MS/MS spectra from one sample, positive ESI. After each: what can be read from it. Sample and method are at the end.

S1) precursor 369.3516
135.117:10[C10H15+] 147.117:18[C11H15+] 149.132:7[C11H17+] 161.132:19[C12H17+] 175.148:9[C13H19+] 215.180:7[C16H23+] 243.212:7[C18H27+] 257.227:5[C19H29+] 259.243:6[C19H31+] 369.353:100[precursor]
Composition C27H45+; not identified further. Class: Steroids and steroid derivatives. Retention time: 11.1 min.

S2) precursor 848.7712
549.488:24[C35H65O4+] 551.503:18[C35H67O4+] 575.503:47[C37H67O4+] 577.518:20[C37H69O4+] 603.533:3[C39H71O4+] 822.758:7[C51H100NO6+ (C2H2 lost)] 827.713:19 831.746:2 848.769:100[precursor]
[M+NH4]+ of TG 50:2, C53H98O6 (rule-based lipid annotation). Retention time: 10.3 min.

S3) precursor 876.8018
575.505:6[C37H67O4+] 577.519:69[C37H69O4+] 579.535:4[C37H71O4+] 603.536:43[C39H71O4+] 605.548:2 855.745:8 859.775:3[C55H103O6+ (NH3 lost)] 876.803:100[precursor]
Lipid: TG 52:2 (C55H102O6, [M+NH4]+). Retention time: 10.6 min.

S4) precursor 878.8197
551.504:3[C35H67O4+] 577.519:36[C37H69O4+] 579.534:35[C37H71O4+] 605.551:31[C39H73O4+] 607.562:1 852.797:2[C53H106NO6+ (C2H2 lost)] 857.760:10 878.817:100[precursor]
triacylglycerol; TG 52:1; C55H104O6; [M+NH4]+. Retention time: 10.8 min.

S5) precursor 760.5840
181.031:1 184.073:25[C5H15NO4P+] 742.791:1 743.452:1 743.776:1 758.156:1 760.588:100[precursor]
phosphatidylcholine; PC 34:1; C42H82NO8P; [M+H]+. Retention time: 11.4 min.

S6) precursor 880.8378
551.503:2 579.534:57[C37H71O4+] 593.548:10[C38H73O4+] 607.565:27[C39H75O4+] 880.833:100[precursor]
Lipid: TG 52:0 (C55H106O6, [M+NH4]+). Retention time: 11.0 min.

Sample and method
Run type: pooled QC
Dataset: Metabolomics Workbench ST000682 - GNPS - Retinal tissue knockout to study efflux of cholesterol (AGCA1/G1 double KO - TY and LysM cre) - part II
